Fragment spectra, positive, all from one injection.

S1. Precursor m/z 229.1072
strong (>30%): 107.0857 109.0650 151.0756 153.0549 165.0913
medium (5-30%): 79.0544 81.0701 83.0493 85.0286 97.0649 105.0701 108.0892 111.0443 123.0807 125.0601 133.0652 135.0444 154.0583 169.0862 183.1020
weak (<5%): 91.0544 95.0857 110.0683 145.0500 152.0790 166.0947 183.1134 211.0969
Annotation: Likely formula C11H16O5 ([M+H]+, ion C11H17O5+). It comes off at 96 s.
Peak assignments: m/z 79.0544 C6H7+; m/z 81.0701 C6H9+; m/z 83.0493 C5H7O+; m/z 85.0286 C4H5O2+; m/z 91.0544 C7H7+; m/z 95.0857 C7H11+; m/z 97.0649 C6H9O+; m/z 105.0701 C8H9+; m/z 107.0857 C8H11+; m/z 109.0650 C7H9O+; m/z 111.0443 C6H7O2+; m/z 125.0601 C7H9O2+; m/z 133.0652 C9H9O+ loss of C2H8O4; m/z 135.0444 C8H7O2+ loss of C3H10O3; m/z 151.0756 C9H11O2+ loss of C2H6O3; m/z 153.0549 C8H9O3+ loss of C3H8O2; m/z 165.0913 C10H13O2+ loss of CH2O2 + H2O; m/z 169.0862 C9H13O3+ loss of C2H4O2; m/z 183.1020 C10H15O3+ loss of CH2O2

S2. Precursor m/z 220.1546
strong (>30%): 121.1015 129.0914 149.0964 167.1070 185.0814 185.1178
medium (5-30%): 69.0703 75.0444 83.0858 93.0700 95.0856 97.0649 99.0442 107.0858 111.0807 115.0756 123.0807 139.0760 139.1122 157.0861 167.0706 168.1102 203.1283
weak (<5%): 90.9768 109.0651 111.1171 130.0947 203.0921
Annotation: Likely formula C10H18O4 ([M+NH4]+, ion C10H22NO4+). It comes off at 94 s.
Peak assignments: m/z 69.0703 C5H9+; m/z 75.0444 C3H7O2+; m/z 83.0858 C6H11+; m/z 93.0700 C7H9+; m/z 95.0856 C7H11+; m/z 97.0649 C6H9O+; m/z 99.0442 C5H7O2+; m/z 107.0858 C8H11+; m/z 109.0651 C7H9O+; m/z 111.0807 C7H11O+; m/z 111.1171 C8H15+; m/z 115.0756 C6H11O2+; m/z 129.0914 C7H13O2+ loss of C3H9NO2; m/z 139.0760 C8H11O2+ loss of C2H11NO2; m/z 139.1122 C9H15O+ loss of CH7NO3; m/z 149.0964 C10H13O+ loss of H9NO3; m/z 157.0861 C8H13O3+ loss of C2H9NO; m/z 167.1070 C10H15O2+ loss of 2 H2O + NH3; m/z 185.1178 C10H17O3+ loss of H2O + NH3; m/z 203.1283 C10H19O4+ loss of NH3

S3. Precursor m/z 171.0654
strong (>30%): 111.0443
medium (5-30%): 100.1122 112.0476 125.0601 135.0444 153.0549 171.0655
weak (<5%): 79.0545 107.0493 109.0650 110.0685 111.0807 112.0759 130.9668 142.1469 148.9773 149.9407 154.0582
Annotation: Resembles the [M+H]+ spectrum of 3,5-dihydroxybenzoic acid (O=C(O)c1cc(O)cc(O)c1, m/z 155.0339); the precursor differs by +CH4. That gives C8H10O4 ([M+H]+). The formula is firmer than the structure. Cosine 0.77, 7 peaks. It comes off at 90 s.
Peak assignments: m/z 109.0650 C7H9O+ loss of CH2O3; m/z 111.0443 C6H7O2+ loss of C2H4O2; m/z 125.0601 C7H9O2+ loss of CH2O2; m/z 153.0549 C8H9O3+ loss of H2O; m/z 171.0655 C8H11O4+ (precursor)

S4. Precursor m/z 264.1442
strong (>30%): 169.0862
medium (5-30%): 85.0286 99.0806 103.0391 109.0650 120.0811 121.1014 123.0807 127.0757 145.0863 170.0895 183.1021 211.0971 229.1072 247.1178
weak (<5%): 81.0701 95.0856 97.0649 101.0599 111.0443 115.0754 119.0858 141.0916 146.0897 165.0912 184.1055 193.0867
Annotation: Ion formula C11H22NO6+; adduct and structure open. It comes off at 93 s.
Peak assignments: m/z 85.0286 C4H5O2+; m/z 95.0856 C7H11+; m/z 99.0806 C6H11O+; m/z 101.0599 C5H9O2+; m/z 103.0391 C4H7O3+; m/z 109.0650 C7H9O+; m/z 119.0858 C9H11+; m/z 127.0757 C7H11O2+; m/z 145.0863 C7H13O3+; m/z 169.0862 C9H13O3+ loss of C2H9NO3; m/z 183.1021 C10H15O3+ loss of CH7NO3; m/z 211.0971 C11H15O4+ loss of 2 H2O + NH3; m/z 229.1072 C11H17O5+ loss of H2O + NH3; m/z 247.1178 C11H19O6+ loss of NH3

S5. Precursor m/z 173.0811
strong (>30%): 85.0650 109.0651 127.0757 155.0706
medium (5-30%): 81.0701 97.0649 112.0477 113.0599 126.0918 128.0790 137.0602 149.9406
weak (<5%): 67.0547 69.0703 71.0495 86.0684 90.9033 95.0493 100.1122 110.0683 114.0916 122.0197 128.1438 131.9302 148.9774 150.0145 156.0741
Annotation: Ion formula C8H13O4+; adduct and structure open. It comes off at 98 s.
Peak assignments: m/z 81.0701 C6H9+ loss of C2H4O4; m/z 85.0650 C5H9O+ loss of C3H4O3; m/z 95.0493 C6H7O+ loss of C2H6O3; m/z 97.0649 C6H9O+ loss of C2H4O3; m/z 109.0651 C7H9O+ loss of CH2O2 + H2O; m/z 113.0599 C6H9O2+ loss of C2H4O2; m/z 127.0757 C7H11O2+ loss of CH2O2; m/z 137.0602 C8H9O2+ loss of 2 H2O; m/z 155.0706 C8H11O3+ loss of H2O

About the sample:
Organism: Mus musculus
Acquired on: Q Exactive
Study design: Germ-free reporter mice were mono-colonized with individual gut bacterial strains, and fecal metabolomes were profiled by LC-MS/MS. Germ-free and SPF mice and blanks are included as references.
Treatment: mono-colonized with Bacteroides uniformis
Material: feces
Study: Mono-Colonized GF Reporter Mice
Repository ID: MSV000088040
